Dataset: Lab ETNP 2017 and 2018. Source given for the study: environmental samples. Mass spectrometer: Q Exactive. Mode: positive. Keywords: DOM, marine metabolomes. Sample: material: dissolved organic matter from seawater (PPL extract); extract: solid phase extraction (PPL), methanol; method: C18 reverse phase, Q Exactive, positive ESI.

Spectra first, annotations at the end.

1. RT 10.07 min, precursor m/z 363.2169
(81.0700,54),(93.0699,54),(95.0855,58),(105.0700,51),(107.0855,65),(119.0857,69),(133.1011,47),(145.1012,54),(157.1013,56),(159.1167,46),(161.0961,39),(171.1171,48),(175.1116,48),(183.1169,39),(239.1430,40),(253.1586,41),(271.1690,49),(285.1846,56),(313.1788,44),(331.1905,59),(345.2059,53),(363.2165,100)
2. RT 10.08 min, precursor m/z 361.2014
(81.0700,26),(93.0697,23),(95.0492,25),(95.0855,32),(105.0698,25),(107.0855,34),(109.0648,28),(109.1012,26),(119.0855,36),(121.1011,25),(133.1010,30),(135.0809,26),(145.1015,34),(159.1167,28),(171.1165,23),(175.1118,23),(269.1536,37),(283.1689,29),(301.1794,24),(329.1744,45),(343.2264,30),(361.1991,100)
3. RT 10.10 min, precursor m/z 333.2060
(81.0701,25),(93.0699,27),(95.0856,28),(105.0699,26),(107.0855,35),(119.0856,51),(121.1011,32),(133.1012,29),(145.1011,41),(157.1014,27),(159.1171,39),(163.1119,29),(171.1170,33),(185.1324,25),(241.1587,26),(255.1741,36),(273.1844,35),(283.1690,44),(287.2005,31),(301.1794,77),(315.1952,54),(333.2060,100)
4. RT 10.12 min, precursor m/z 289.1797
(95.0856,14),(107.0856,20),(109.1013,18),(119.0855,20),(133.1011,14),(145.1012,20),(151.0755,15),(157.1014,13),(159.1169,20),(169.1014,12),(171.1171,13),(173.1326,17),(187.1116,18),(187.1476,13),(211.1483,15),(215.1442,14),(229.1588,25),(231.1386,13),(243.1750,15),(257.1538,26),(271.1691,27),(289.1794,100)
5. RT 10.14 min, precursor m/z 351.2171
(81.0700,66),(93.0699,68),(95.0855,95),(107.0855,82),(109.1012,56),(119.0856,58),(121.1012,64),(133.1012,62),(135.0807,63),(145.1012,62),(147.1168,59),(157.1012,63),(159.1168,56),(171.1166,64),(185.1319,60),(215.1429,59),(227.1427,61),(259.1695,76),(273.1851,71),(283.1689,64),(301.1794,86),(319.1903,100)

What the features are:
1 (363.2169): C21H31O5+; most likely C21H30O5 as [M+H]+. No structure assigned.
Annotated peaks: 363.2165 precursor; 345.2059 C21H29O4+ loss of H2O; 331.1905 C20H27O4+ loss of CH4O; 313.1788 C20H25O3+ loss of CH6O2; 285.1846 C19H25O2+ loss of C2H6O3; 271.1690 C18H23O2+ loss of C3H8O3; 253.1586 C18H21O+ loss of C3H10O4; 183.1169 C14H15+ loss of C7H16O5; 175.1116 C12H15O+ loss of C9H16O4; 171.1171 C13H15+ loss of C8H16O5; 161.0961 C11H13O+; 159.1167 C12H15+; 157.1013 C12H13+; 119.0857 C9H11+; 107.0855 C8H11+; 105.0700 C8H9+; 95.0855 C7H11+; 93.0699 C7H9+; 81.0700 C6H9+
2 (361.2014): Composition C21H29O5+; not identified further.
Annotated peaks: 361.1991 precursor; 329.1744 C20H25O4+ loss of CH4O; 301.1794 C19H25O3+ loss of C2H4O2; 283.1689 C19H23O2+ loss of C2H6O3; 269.1536 C18H21O2+ loss of C3H8O3; 175.1118 C12H15O+ loss of C9H14O4; 171.1165 C13H15+ loss of C8H14O5; 159.1167 C12H15+; 135.0809 C9H11O+; 121.1011 C9H13+; 119.0855 C9H11+; 109.1012 C8H13+; 109.0648 C7H9O+; 107.0855 C8H11+; 105.0698 C8H9+; 95.0855 C7H11+; 95.0492 C6H7O+; 93.0697 C7H9+; 81.0700 C6H9+
3 (333.2060): Composition C20H29O4+; not identified further.
Annotated peaks: 333.2060 precursor; 315.1952 C20H27O3+ loss of H2O; 301.1794 C19H25O3+ loss of CH4O; 287.2005 C19H27O2+ loss of CH2O2; 283.1690 C19H23O2+ loss of CH6O2; 273.1844 C18H25O2+ loss of C2H4O2; 255.1741 C18H23O+ loss of C2H6O3; 241.1587 C17H21O+ loss of C3H8O3; 185.1324 C14H17+ loss of C6H12O4; 171.1170 C13H15+ loss of C7H14O4; 163.1119 C11H15O+ loss of C9H14O3; 159.1171 C12H15+ loss of C8H14O4; 157.1014 C12H13+ loss of C8H16O4; 121.1011 C9H13+; 119.0856 C9H11+; 107.0855 C8H11+; 105.0699 C8H9+; 95.0856 C7H11+; 93.0699 C7H9+; 81.0701 C6H9+
4 (289.1797): Composition C18H25O3+; not identified further.
Annotated peaks: 289.1794 precursor; 271.1691 C18H23O2+ loss of H2O; 257.1538 C17H21O2+ loss of CH4O; 243.1750 C17H23O+ loss of CH2O2; 231.1386 C15H19O2+ loss of C3H6O; 229.1588 C16H21O+ loss of C2H4O2; 211.1483 C16H19+ loss of C2H6O3; 187.1476 C14H19+ loss of C4H6O3; 187.1116 C13H15O+ loss of C5H10O2; 173.1326 C13H17+ loss of C5H8O3; 171.1171 C13H15+ loss of C5H10O3; 169.1014 C13H13+ loss of C5H12O3; 159.1169 C12H15+ loss of C6H10O3; 157.1014 C12H13+ loss of C6H12O3; 151.0755 C9H11O2+ loss of C9H14O; 119.0855 C9H11+ loss of C9H14O3; 109.1013 C8H13+ loss of C10H12O3; 107.0856 C8H11+ loss of C10H14O3; 95.0856 C7H11+ loss of C11H14O3
5 (351.2171): Composition C20H31O5+; not identified further.
Annotated peaks: 319.1903 C19H27O4+ loss of CH4O; 301.1794 C19H25O3+ loss of CH6O2; 283.1689 C19H23O2+ loss of CH8O3; 273.1851 C18H25O2+ loss of C2H6O3; 259.1695 C17H23O2+ loss of C3H8O3; 215.1429 C15H19O+ loss of C5H12O4; 185.1319 C14H17+ loss of C6H14O5; 171.1166 C13H15+ loss of C7H16O5; 159.1168 C12H15+ loss of C8H16O5; 157.1012 C12H13+ loss of C8H18O5; 147.1168 C11H15+; 135.0807 C9H11O+; 121.1012 C9H13+; 119.0856 C9H11+; 109.1012 C8H13+; 107.0855 C8H11+; 95.0855 C7H11+; 93.0699 C7H9+; 81.0700 C6H9+
